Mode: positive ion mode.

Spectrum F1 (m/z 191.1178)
56.0502  25 C3H6N+
67.0549  12 C5H7+
69.0341  12 C4H5O+
70.0658  38 C4H8N+
72.0813  15 C4H10N+
82.0656  12 C5H8N+
84.0813  149 C5H10N+
85.0845  12
86.0968  11 C5H12N+
94.0654  15 C6H8N+ (C5H7NO lost)
95.0607  15 C5H7N2+ (C6H8O lost)
112.0758  13 C6H10NO+ (C5H5N lost)
116.0705  10
120.0808  15 C8H10N+ (C3H5NO lost)
134.0963  20 C9H12N+ (C2H3NO lost)
144.1019  23
146.0599  42 C9H8NO+ (C2H7N lost)
146.0959  56 C10H12N+ (CH3NO lost)
148.0761  14 C9H10NO+ (C2H5N lost)
148.1119  12 C10H14N+ (HNCO lost)
154.1224  14
162.0547  12
162.0903  17
163.0868  52 C9H11N2O+ (C2H4 lost)
164.0706  12
172.0962  12
172.1331  16
191.1176  999 C11H15N2O+ (precursor)
Assignment: Composition C11H15N2O+; not identified further. Confidence 0.91. tR 0.5 min.

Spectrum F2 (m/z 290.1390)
55.0550  201 C4H7+
56.0500  24
58.0251  26
70.0657  107 C4H8N+
72.0814  70 C4H10N+
83.0501  67 C5H7O+
84.0814  317 C5H10N+
86.0968  99 C5H12N+
95.9423  26
101.0602  216 C5H9O2+
116.0708  43 C5H10NO2+
130.0650  40 C9H8N+
130.0862  39 C6H12NO2+
133.0314  35
148.0757  40 C9H10NO+
161.0710  44
190.0864  690 C11H12NO2+
191.0910  38
230.1751  49
277.2854  29
290.1381  999 C16H20NO4+ (precursor)
Assignment: Composition C16H20NO4+; not identified further. Confidence 0.99. tR 2.5 min.

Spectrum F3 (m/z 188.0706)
53.9780  65
56.0503  67 C3H6N+
61.9717  55
68.0011  50
70.0657  124
72.0813  93
84.0813  235
94.0532  60
100.0217  163
114.0845  63
118.0650  136 C8H8N+ (C3H2O2 lost)
142.0319  244
142.0647  197 C10H8N+ (CH2O2 lost)
144.0804  128 C10H10N+ (CO2 lost)
146.0273  136
146.0599  697 C9H8NO+ (C2H2O lost)
160.0752  81 C10H10NO+ (CO lost)
170.0600  999 C11H8NO+ (H2O lost)
188.0707  571 C11H10NO2+ (precursor)
Assignment: Composition C11H10NO2+; not identified further. Confidence 1.00. tR 2.0 min.

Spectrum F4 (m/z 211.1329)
67.0549  38 C5H7+
69.0706  165 C5H9+
81.0705  79 C6H9+
83.0496  45 C5H7O+
84.0813  69
85.0654  57 C5H9O+
91.0546  132 C7H7+
93.0704  131 C7H9+
95.0496  54 C6H7O+
105.0703  121 C8H9+
107.0858  71 C8H11+
109.0651  136 C7H9O+
109.1013  31 C8H13+
119.0855  62 C9H11+ (C3H8O3 lost)
131.0856  64 C10H11+ (C2H8O3 lost)
133.1012  999 C10H13+ (C2H6O3 lost)
134.1047  50
137.0597  74 C8H9O2+ (C4H10O lost)
147.1167  252 C11H15+ (CH2O2 + H2O lost)
149.0963  34 C10H13O+ (C2H6O2 lost)
151.0753  40 C9H11O2+ (C3H8O lost)
151.1117  724 C10H15O+ (C2H4O2 lost)
152.1152  40
155.0703  235 C8H11O3+ (C4H8 lost)
165.1268  72 C11H17O+ (CH2O2 lost)
175.1114  125 C12H15O+ (2 H2O lost)
193.1222  306 C12H17O2+ (H2O lost)
211.1316  242 C12H19O3+ (precursor)
Assignment: [M+H]+, C12H18O3, CCC=CCC1C(=O)CCC1CC(=O)O, Jasmonic acid [level 2]. (Fatty Acyls). tR 2.7 min.

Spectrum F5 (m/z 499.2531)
70.0658  333 C4H8N+
72.0814  102 C4H10N+
84.0812  300 C5H10N+
86.0969  238 C5H12N+
110.0715  104 C5H8N3+
116.0710  165 C5H10NO2+
120.0812  116 C8H10N+
129.1021  61 C6H13N2O+
130.0870  63 C6H12NO2+
164.1058  62 C8H12N4+•
188.0678  104
209.1252  72 C6H17N4O4+
211.1053  116 C8H16N2NaO3+
255.1315  70 C10H20N2NaO4+
358.1736  363 C17H25N3NaO4+
402.2004  209 C19H29N3NaO5+ (C5H7NO lost)
455.2272  324 C22H32N4NaO5+ (C2H4O lost)
499.2528  999 C24H36N4NaO6+ (precursor)
Assignment: Ion C24H36N4NaO6+, likely [M+Na]+ of C24H36N4O6; structure open. Confidence 0.93. tR 3.1 min.
Structure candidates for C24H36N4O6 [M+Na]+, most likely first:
- 10% CCC(C)C(N)C(=O)NC(C(=O)NC(Cc1ccccc1)C(=O)N1CCCC1C(=O)O)C(C)O (in silico)
- 4% CCC(C)C(NC(=O)C(N)C(C)O)C(=O)NC(Cc1ccccc1)C(=O)N1CCCC1C(=O)O (in silico)
- 86% other

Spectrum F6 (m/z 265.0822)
55.0550  91 C4H7+
70.0620  33
70.0658  123 C4H8N+
72.0814  999
84.0814  216
110.0715  41
116.0707  69
120.0809  135 C8H10N+
123.1043  46
130.0860  44
134.0960  43 C9H12N+
146.0600  510 C9H8NO+
166.0862  188 C9H12NO2+ (C3HNO3 lost)
177.0655  147 C9H9N2O2+ (C3H4O3 lost)
219.0766  64 C11H11N2O3+ (CH2O2 lost)
221.0559  302 C10H9N2O4+ (C2H4O lost)
247.0714  572 C12H11N2O4+ (H2O lost)
265.0815  552 C12H13N2O5+ (precursor)
Assignment: Formula C12H12N2O5 ([M+H]+), rings plus double bonds: 8. No structure assigned. tR 1.9 min.

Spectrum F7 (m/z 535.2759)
70.0658  245 C4H8N+
72.0813  76 C4H10N+
78.1123  51
84.0814  261 C5H10N+
86.0606  193 C4H8NO+
86.0970  609 C5H12N+
110.0717  85 C5H8N3+
116.0708  999 C5H10NO2+
117.0743  67
120.0810  635 C8H10N+
130.0865  110 C6H12NO2+
132.0656  767 C5H10NO3+
140.0691  53
159.0762  68 C6H11N2O3+
206.1176  150 C12H16NO2+
245.1495  898 C11H21N2O4+
247.7476  60
263.1389  804 C14H19N2O3+
273.1442  537 C12H21N2O5+
393.2018  72 C20H29N2O6+
420.3189  63
Assignment: Ion C26H39N4O8+, likely [M+H]+ of C26H38N4O8; structure open. Confidence 0.93. tR 3.1 min.

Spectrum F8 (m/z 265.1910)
55.0551  59 C4H7+
59.9073  36
60.0227  32
69.0706  47 C5H9+
70.0658  286 C4H8N+
72.0815  48 C4H10N+
72.9799  40
84.0813  226 C5H10N+
109.0761  41 C6H9N2+
113.0349  39 C4H5N2O2+
116.1316  42
120.0810  84 C8H10N+
165.1381  57 C10H17N2+
182.0493  346
194.0495  48
219.1384  61 C14H19O2+ (CH6N2 lost)
222.1486  78 C13H20NO2+ (C2H5N lost)
229.1240  47
231.0704  64
247.1318  106
248.0957  129
248.1643  398 C15H22NO2+ (NH3 lost)
265.1908  999 C15H25N2O2+ (precursor)
Assignment: Composition C15H25N2O2+; not identified further. Confidence 0.98. tR 3.0 min.

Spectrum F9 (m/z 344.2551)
55.0550  50 C4H7+
70.0658  298 C4H8N+
72.0814  392 C4H10N+
82.0654  46 C5H8N+
84.0455  47
84.0813  410 C5H10N+
86.0969  999 C5H12N+
89.0425  326
114.0915  57 C6H12NO+
116.0707  126 C5H10NO2+
120.0802  55 C8H10N+
130.0862  78 C6H12NO2+
136.0763  43 C8H10NO+
138.0550  41 C7H8NO2+
144.1027  50 C7H14NO2+
185.1648  510 C10H21N2O+
196.2494  45
213.1593  163 C11H21N2O2+
280.1457  65
Assignment: Ion C17H34N3O4+, likely [M+H]+ of C17H33N3O4; structure open. Class: Polypeptides. Confidence 0.93. tR 2.8 min.

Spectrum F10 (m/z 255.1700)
60.0452  34 C2H6NO+
70.0658  105 C4H8N+
72.0815  44 C4H10N+
82.0658  66 C5H8N+
84.0814  674 C5H10N+
86.0969  37 C5H12N+
89.0425  88
101.0600  51 C5H9O2+
126.0548  139 C6H8NO2+
130.0864  147 C6H12NO2+
134.0968  50 C9H12N+
136.0760  34 C8H10NO+
138.0910  59 C8H12NO+
140.0342  81 C6H6NO3+
148.1121  157 C10H14N+
150.0915  80 C9H12NO+
156.0771  41
160.0761  58 C10H10NO+ (C3H13NO2 lost)
162.0549  62
175.1228  123 C11H15N2+ (C2H8O3 lost)
191.1178  94 C11H15N2O+ (C2H8O2 lost)
192.1019  89 C11H14NO2+ (C2H9NO lost)
209.1282  88 C11H17N2O2+ (C2H6O lost)
213.1231  69 C10H17N2O3+ (C3H6 lost)
227.1392  85 C11H19N2O3+ (C2H4 lost)
237.1236  57
237.1593  71 C13H21N2O2+ (H2O lost)
255.1703  999 C13H23N2O3+ (precursor)
Assignment: Best ion formula, uncertain: C13H23N2O3+. Confidence 0.70. tR 0.7 min.
Structure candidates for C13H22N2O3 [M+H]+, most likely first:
- 7% 2-amino-6-(3-cyclobut-2-en-1-ylpropanoylamino)hexanoic acid, NC(CCCCNC(=O)CCC1C=CC1)C(=O)O
- 4% C#CCCCCC(=O)NC(CCCCN)C(=O)O (in silico)
- 89% other

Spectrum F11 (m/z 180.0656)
72.0817  59
80.0499  116 C5H6N+
82.0658  69 C5H8N+ (C4H2O3 lost)
84.0813  217
91.0547  75 C7H7+ (C2H3NO3 lost)
106.0654  236 C7H8N+ (C2H2O3 lost)
108.0446  999 C6H6NO+ (C3H4O2 lost)
120.0807  151
134.0603  539 C8H8NO+ (CH2O2 lost)
134.0967  76
151.0762  65
152.0705  561 C8H10NO2+ (CO lost)
161.0598  111
162.1259  77
174.9853  184
180.0654  226 C9H10NO3+ (precursor)
Assignment: Composition C9H10NO3+; not identified further. Confidence 0.99. tR 1.2 min.

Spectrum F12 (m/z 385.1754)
55.0550  78 C4H7+
70.0658  170 C4H8N+
72.0817  52 C4H10N+
84.0449  29 C4H6NO+
84.0813  175 C5H10N+
86.0971  155 C5H12N+
100.0158  25
101.0603  69 C5H9O2+
111.0556  74 C5H7N2O+
116.0709  67 C5H10NO2+
120.0812  46 C8H10N+
123.0797  36 C8H11O+
129.1029  27 C6H13N2O+
130.0863  41 C6H12NO2+
132.1022  33 C6H14NO2+
134.0970  65 C9H12N+
140.1073  42 C8H14NO+
150.9826  25
157.0434  30
165.0661  33 C8H9N2O2+
184.0973  72 C9H14NO3+
209.0553  49 C9H9N2O4+
223.0881  30
249.1022  42 C16H13N2O+
267.1127  142 C16H15N2O2+
285.1234  113 C16H17N2O3+
367.1662  80 C21H23N2O4+ (H2O lost)
385.1766  999 C21H25N2O5+ (precursor)
Assignment: Formula only (level 4): C21H24N2O5, [M+H]+. tR 2.9 min.

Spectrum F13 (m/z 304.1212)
70.0658  180 C4H8N+
72.0814  163 C4H10N+
81.0705  113 C6H9+
84.0813  476 C5H10N+
85.0113  218 C4H5S+
86.0969  185 C5H12N+
93.0704  491 C7H9+
95.0859  106 C7H11+
100.0220  128 C4H6NS+
119.0857  129 C9H11+
127.0579  225 C7H11S+
128.0712  119 C6H10NO2+
146.0270  692 C5H8NO2S+
151.0574  168 C9H11S+
158.0271  310 C6H8NO2S+
180.1016  228 C10H14NO2+
182.1180  136 C10H16NO2+
188.0708  127 C11H10NO2+
197.0630  117 C10H13O2S+
199.0788  314 C10H15O2S+
204.0325  180 C7H10NO4S+
216.0322  193 C8H10NO4S+ (C5H12O lost)
222.0945  125 C12H16NOS+ (CH6O4 lost)
226.0896  487 C11H16NO2S+ (C2H6O3 lost)
240.1051  201 C12H18NO2S+ (CH2O2 + H2O lost)
258.1158  167 C12H20NO3S+ (CH2O2 lost)
286.1104  771 C13H20NO4S+ (H2O lost)
304.1208  999 C13H22NO5S+ (precursor)
Assignment: Composition C13H22NO5S+; not identified further. Class: Carboxylic acids and derivatives. Confidence 0.98. tR 2.8 min.

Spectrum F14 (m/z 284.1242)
55.0550  104 C4H7+
70.0658  428 C4H8N+
72.0815  132 C4H10N+
82.0659  92 C5H8N+
83.0610  190 C4H7N2+
84.0813  999 C5H10N+
85.0654  131 C5H9O+
86.0968  125 C5H12N+
101.0600  248 C5H9O2+
110.0714  200 C5H8N3+
116.0711  106 C5H10NO2+
128.0709  96 C6H10NO2+
130.0858  243 C6H12NO2+
134.0965  115 C9H12N+
140.0343  147 C6H6NO3+
154.0498  104 C7H8NO3+
178.0858  108 C10H12NO2+
180.1022  96 C10H14NO2+
183.1127  194 C9H15N2O2+
194.1175  125 C11H16NO2+ (CH2N2O3 lost)
203.0811  417 C11H11N2O2+ (CH7NO3 lost)
221.0920  583 C11H13N2O3+ (CH5NO2 lost)
230.1642  105
241.1185  198 C11H17N2O4+ (HNCO lost)
249.0868  944 C12H13N2O4+ (H2O + NH3 lost)
267.0978  221 C12H15N2O5+ (NH3 lost)
267.1691  205
284.1235  288 C12H18N3O5+ (precursor)
Assignment: Composition C12H18N3O5+; not identified further. Class: Carboxylic acids and derivatives. Confidence 0.95. tR 0.6 min.

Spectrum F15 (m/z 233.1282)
70.0658  64 C4H8N+
74.0606  130 C3H8NO+
86.0971  76 C5H12N+
104.0711  100 C4H10NO2+
133.0757  165 C8H9N2+
134.0604  67 C8H8NO+ (C5H9NO lost)
187.1439  66
233.1281  999 C13H17N2O2+ (precursor)
Assignment: C13H17N2O2+ fits the precursor and fragments; [M+H]+ of C13H16N2O2. Structure not assigned. tR 1.7 min.

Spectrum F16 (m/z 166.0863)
84.0815  33
84.9603  180
102.9705  50
106.0654  88
107.0496  47 C7H7O+ (C2H5NO lost)
120.0809  999 C8H10N+ (CH2O2 lost)
121.0847  42
148.1124  36
166.0860  352 C9H12NO2+ (precursor)
Assignment: Level 3: C9H11NO2 | [M+H]+ | Phenylalanine or isomer | NC(Cc1ccccc1)C(=O)O. Class: Organic acids and derivatives > Carboxylic acids and derivatives. tR 3.0 min.

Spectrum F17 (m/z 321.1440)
70.0658  229 C4H8N+
72.0815  84 C4H10N+
84.0814  381 C5H10N+
86.0970  136 C5H12N+
116.0709  109 C5H10NO2+
136.0748  57
140.0707  147 C7H10NO2+
189.0864  80 C7H13N2O4+
275.1755  76
285.1237  474 C16H17N2O3+ (2 H2O lost)
285.1509  69
303.1337  414 C16H19N2O4+ (H2O lost)
321.1444  999 C16H21N2O5+ (precursor)
Assignment: Ion C16H21N2O5+, likely [M+H]+ of C16H20N2O5; structure open. Confidence 0.79. tR 0.8 min.
Structure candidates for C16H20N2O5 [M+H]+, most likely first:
- 33% Cc1ncc(CO)c(Cc2nc(C)c(O)c(CO)c2CO)c1O
- 13% CC1=C(O)C(=CO)C(CO)=CN1Cc1cnc(C)c(O)c1CO
- 8% Cc1ncc(CO)c(CO)c1Oc1c(C)ncc(CO)c1CO
- 4% Cc1ncc(Cc2nc(C)c(O)c(CO)c2CO)c(CO)c1O
- 3% Cc1ncc(COCc2c(CO)cnc(C)c2O)c(CO)c1O
- 39% other

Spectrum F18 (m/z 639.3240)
70.0658  145 C4H8N+
74.0605  204 C3H8NO+
86.0968  142 C5H12N+
116.0707  399 C5H10NO2+
117.0549  83 C5H9O3+
120.0808  172 C8H10N+
132.0655  121 C5H10NO3+
140.0693  32
187.1437  60 C9H19N2O2+
190.1076  32
200.0917  51 C9H14NO4+
215.1391  43 C10H19N2O3+
218.1024  96 C9H16NO5+
236.1127  999 C9H18NO6+
237.1167  35
263.1398  351 C14H19N2O3+
265.1544  45 C14H21N2O3+
295.1665  39
313.1780  31
331.1868  57 C15H27N2O6+
349.1967  489
377.1902  243
378.1960  36
Assignment: Ion C30H47N4O11+, likely [M+H]+ of C30H46N4O11; structure open. Class: Carboxylic acids and derivatives. Confidence 0.95. tR 3.1 min.
Structure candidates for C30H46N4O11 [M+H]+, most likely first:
- 7% CC(C)CC(NC(=O)C(NCC(=O)C(O)C(O)C(O)CO)C(C)O)C(=O)NC(Cc1ccccc1)C(=O)N1CCCC1C(=O)O (in silico)
- 7% CCC(C)C(NC(=O)C(NCC(=O)C(O)C(O)C(O)CO)C(C)O)C(=O)NC(Cc1ccccc1)C(=O)N1CCCC1C(=O)O (in silico)
- 86% other

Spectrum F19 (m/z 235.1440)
55.0551  179 C4H7+
56.0503  31 C3H6N+
70.0657  137 C4H8N+
72.0814  64 C4H10N+
82.0657  28 C5H8N+
83.0495  75 C5H7O+
84.0814  303 C5H10N+
86.0969  51 C5H12N+
98.0605  425 C5H8NO+
101.0601  355 C5H9O2+
110.0716  27
130.0862  51 C6H12NO2+
132.0114  39
133.0316  39
135.0916  481 C8H11N2+
136.0757  127 C8H10NO+ (C5H9NO lost)
138.0548  38 C7H8NO2+ (C6H11N lost)
142.0865  56 C7H12NO2+ (C6H7N lost)
144.0807  26 C10H10N+ (C3H9NO2 lost)
148.0752  45 C9H10NO+ (C4H9NO lost)
162.0914  29 C10H12NO+ (C3H7NO lost)
176.0708  185 C10H10NO2+ (C3H9N lost)
190.0864  213 C11H12NO2+ (C2H7N lost)
200.0707  51
217.0973  45
217.1332  33 C13H17N2O+ (H2O lost)
218.0813  82
235.1440  999 C13H19N2O2+ (precursor)
Assignment: Best ion formula, uncertain: C13H19N2O2+. Another ion of the same compound would help confirm this. Confidence 0.85. tR 0.5 min.

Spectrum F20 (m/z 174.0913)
60.0564  123
70.0658  199 C4H8N+
84.0814  246
93.1137  95
129.0700  250 C10H9+ (CH3NO lost)
132.0806  531 C9H10N+ (C2H2O lost)
144.0805  141 C10H10N+ (CH2O lost)
146.0597  586 C9H8NO+ (C2H4 lost)
146.0963  129 C10H12N+ (CO lost)
150.0137  140
156.0808  999 C11H10N+ (H2O lost)
156.1382  156
174.0912  771 C11H12NO+ (precursor)
Assignment: Composition C11H12NO+; not identified further. Confidence 0.98. tR 1.4 min.

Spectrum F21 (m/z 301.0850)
54.9984  56
70.0659  304 C4H8N+
84.0813  429 C5H10N+
86.0968  178 C5H12N+
98.8567  59
115.0217  69 C5H7OS+
116.0709  152 C5H10NO2+
122.8905  67
126.0552  137 C6H8NO2+
128.0707  330 C6H10NO2+
138.0373  134 C7H8NS+
138.0549  68 C7H8NO2+
142.0864  280 C7H12NO2+
156.0476  78 C7H10NOS+
166.1129  63
184.0428  999 C8H10NO2S+
187.1068  72
195.0578  79
237.1202  75
255.0798  154 C11H15N2O3S+ (CH2O2 lost)
273.0900  320 C11H17N2O4S+ (CO lost)
283.0745  90 C12H15N2O4S+ (H2O lost)
301.0845  486 C12H17N2O5S+ (precursor)
Assignment: Ion C12H17N2O5S+, likely [M+H]+ of C12H16N2O5S; structure open. Confidence 0.74. tR 0.8 min.

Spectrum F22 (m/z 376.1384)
70.0657  404 C4H8N+
72.0814  202 C4H10N+
74.0606  85 C3H8NO+
84.0449  102 C4H6NO+
84.0813  855 C5H10N+
86.0970  272 C5H12N+
110.0714  185
116.0710  305 C5H10NO2+
120.0810  150 C8H10N+
128.0704  129 C6H10NO2+
130.0863  115 C6H12NO2+
156.0767  178
159.1125  107
235.0752  91 C16H11O2+
253.0858  175 C16H13O3+
255.1011  291 C16H15O3+
267.1025  86 C17H15O3+
295.0962  999 C18H15O4+ (CH7NO3 lost)
296.1013  93
297.1119  208 C18H17O4+ (CH5NO3 lost)
299.0905  82
312.1220  181 C15H20O7+•
313.1055  394
315.1691  95
323.0910  119 C19H15O5+ (2 H2O + NH3 lost)
330.1357  472
359.1127  217 C19H19O7+ (NH3 lost)
376.1414  112 C19H22NO7+ (precursor)
Assignment: Composition C19H22NO7+; not identified further. Confidence 0.98. tR 2.4 min.

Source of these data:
Source: Rattus norvegicus
Instrument: Q Exactive
Sample metadata: strain: Sprague Dawley; material: feces; treatment: prebiotic diet (GOS and polydextrose); time: time point 1; latitude and longitude as deposited: 42.06 N, 87.67 W; method: C18 reverse phase, positive mode, Q Exactive; extract: methanol-water methanol-water (1:1)
Project: ONR Primary - Stool and Plasma
MassIVE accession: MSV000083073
